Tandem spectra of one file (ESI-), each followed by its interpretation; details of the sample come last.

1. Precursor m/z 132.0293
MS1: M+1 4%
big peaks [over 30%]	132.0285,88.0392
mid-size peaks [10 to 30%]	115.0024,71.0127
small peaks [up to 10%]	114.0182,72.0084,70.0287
Ion formula C4H6NO4-; adduct and structure open. Likely class: Carboxylic acids and derivatives. RT = 102 s CE 40.
Peak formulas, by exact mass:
  132.0285 = C4H6NO4- (precursor)
  115.0024 = C4H3O4- (NH3 lost)
  114.0182 = C4H4NO3- (H2O lost)
  88.0392 = C3H6NO2- (CO2 lost)
  71.0127 = C3H3O2- (CH3NO2 lost)

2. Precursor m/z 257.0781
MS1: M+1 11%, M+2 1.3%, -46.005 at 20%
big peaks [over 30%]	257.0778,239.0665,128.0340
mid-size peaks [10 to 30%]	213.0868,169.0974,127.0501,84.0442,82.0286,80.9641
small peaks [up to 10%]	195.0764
Ion formula C10H13N2O6-; adduct and structure open. Likely class: Carboxylic acids and derivatives. RT = 102 s CE 40.
Peak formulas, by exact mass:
  257.0778 = C10H13N2O6- (precursor)
  239.0665 = C10H11N2O5- (H2O lost)
  213.0868 = C9H13N2O4- (CO2 lost)
  195.0764 = C9H11N2O3- (CH2O3 lost)
  169.0974 = C8H13N2O2- (C2O4 lost)
  128.0340 = C5H6NO3-
  127.0501 = C5H7N2O2-
  84.0442 = C4H6NO-
  82.0286 = C4H4NO-

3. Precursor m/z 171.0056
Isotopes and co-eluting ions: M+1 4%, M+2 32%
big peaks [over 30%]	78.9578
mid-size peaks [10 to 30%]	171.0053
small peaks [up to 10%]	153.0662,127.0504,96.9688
Ion C3H8O6P-, likely [M-H]- of C3H9O6P; structure open. RT = 102 s CE 40.
Peak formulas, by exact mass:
  171.0053 = C3H8O6P- (precursor)
  96.9688 = H2O4P- (C3H6O2 lost)
  78.9578 = O3P- (C3H8O3 lost)
Candidates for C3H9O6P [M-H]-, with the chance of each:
  Glycerol 3-phosphate, O=P(O)(O)OCC(O)CO 18%
  Glycerol 2-phosphate, O=P(O)(O)OC(CO)CO 18%
  not listed 64%

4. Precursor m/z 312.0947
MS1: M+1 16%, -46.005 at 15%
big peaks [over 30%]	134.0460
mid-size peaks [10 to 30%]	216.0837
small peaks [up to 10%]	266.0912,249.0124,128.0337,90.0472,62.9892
Ion formula C14H15N3NaO4-; adduct and structure open. Likely class: Carboxylic acids and derivatives. This ion alone may not settle the call. RT = 102 s CE 40.
Peak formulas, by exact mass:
  134.0460 = C4H8NO4-
  128.0337 = C5H6NO3-

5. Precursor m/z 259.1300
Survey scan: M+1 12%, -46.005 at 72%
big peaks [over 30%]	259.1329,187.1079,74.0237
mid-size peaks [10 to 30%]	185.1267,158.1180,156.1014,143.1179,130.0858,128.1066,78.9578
Unassigned. RT = 103 s CE 40.

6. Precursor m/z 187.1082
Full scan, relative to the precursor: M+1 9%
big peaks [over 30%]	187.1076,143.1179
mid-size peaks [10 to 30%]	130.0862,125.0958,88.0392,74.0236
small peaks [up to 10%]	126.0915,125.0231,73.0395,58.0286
Ion formula C8H15N2O3-; adduct and structure open. Likely class: Carboxylic acids and derivatives. Possibly formed in the source. RT = 103 s CE 40.
Peak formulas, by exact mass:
  187.1076 = C8H15N2O3- (precursor)
  143.1179 = C7H15N2O- (CO2 lost)
  130.0862 = C6H12NO2- (C2H3NO lost)
  126.0915 = C7H12NO- (CH3NO2 lost)
  88.0392 = C3H6NO2- (C5H9NO lost)
  74.0236 = C2H4NO2-
  73.0395 = C2H5N2O-
  58.0286 = C2H4NO-

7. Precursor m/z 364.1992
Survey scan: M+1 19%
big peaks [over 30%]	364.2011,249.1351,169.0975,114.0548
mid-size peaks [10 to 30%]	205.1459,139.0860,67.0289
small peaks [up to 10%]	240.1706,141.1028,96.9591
Ion formula C17H26N5O4-; adduct and structure open. RT = 103 s CE 40.
Peak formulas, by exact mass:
  240.1706 = C12H22N3O2-
  169.0975 = C8H13N2O2-
  141.1028 = C7H13N2O-
  139.0860 = C7H11N2O-
  114.0548 = C5H8NO2-
  67.0289 = C3H3N2-

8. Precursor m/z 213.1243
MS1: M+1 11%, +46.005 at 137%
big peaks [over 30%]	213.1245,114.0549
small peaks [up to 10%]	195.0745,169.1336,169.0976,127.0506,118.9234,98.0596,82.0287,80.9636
Ion formula C10H17N2O3-; adduct and structure open. Likely class: Carboxylic acids and derivatives. RT = 103 s CE 40.
Peak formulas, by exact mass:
  213.1245 = C10H17N2O3- (precursor)
  169.1336 = C9H17N2O- (CO2 lost)
  169.0976 = C8H13N2O2- (C2H4O lost)
  127.0506 = C5H7N2O2- (C5H10O lost)
  114.0549 = C5H8NO2- (C5H9NO lost)
  98.0596 = C5H8NO-
  82.0287 = C4H4NO-

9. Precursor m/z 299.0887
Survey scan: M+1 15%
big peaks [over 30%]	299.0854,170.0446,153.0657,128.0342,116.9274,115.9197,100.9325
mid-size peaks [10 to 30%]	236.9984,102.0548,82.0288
Ion formula C12H15N2O7-; adduct and structure open. Likely class: Carboxylic acids and derivatives. RT = 103 s CE 40.
Peak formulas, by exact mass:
  299.0854 = C12H15N2O7- (precursor)
  170.0446 = C7H8NO4-
  153.0657 = C7H9N2O2-
  128.0342 = C5H6NO3-
  102.0548 = C4H8NO2-
  82.0288 = C4H4NO-

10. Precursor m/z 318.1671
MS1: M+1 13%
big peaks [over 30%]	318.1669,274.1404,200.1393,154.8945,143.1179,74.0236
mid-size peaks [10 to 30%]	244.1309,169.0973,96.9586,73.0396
Ion formula C13H24N3O6-; adduct and structure open. RT = 103 s CE 40.
Peak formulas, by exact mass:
  318.1669 = C13H24N3O6- (precursor)
  200.1393 = C9H18N3O2-
  169.0973 = C8H13N2O2-
  143.1179 = C7H15N2O-
  74.0236 = C2H4NO2-
  73.0396 = C2H5N2O-

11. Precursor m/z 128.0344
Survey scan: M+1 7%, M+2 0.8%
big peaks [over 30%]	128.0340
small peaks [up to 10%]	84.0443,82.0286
Ion formula C5H6NO3-; adduct and structure open. Likely class: Carboxylic acids and derivatives. RT = 103 s CE 40.
Peak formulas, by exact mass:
  128.0340 = C5H6NO3- (precursor)
  84.0443 = C4H6NO- (CO2 lost)
  82.0286 = C4H4NO- (CH2O2 lost)

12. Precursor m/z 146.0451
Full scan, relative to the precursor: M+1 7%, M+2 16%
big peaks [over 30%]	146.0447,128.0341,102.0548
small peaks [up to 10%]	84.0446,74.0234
[M-H]- of C5H9NO4: glutamic acid, NC(CCC(=O)O)C(=O)O. Likely class: Carboxylic acids and derivatives. RT = 104 s CE 40.
Peak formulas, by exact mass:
  146.0447 = C5H8NO4- (precursor)
  128.0341 = C5H6NO3- (H2O lost)
  102.0548 = C4H8NO2- (CO2 lost)
Candidates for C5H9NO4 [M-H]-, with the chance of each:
  glutamic acid, NC(CCC(=O)O)C(=O)O 96%
  not listed 4%
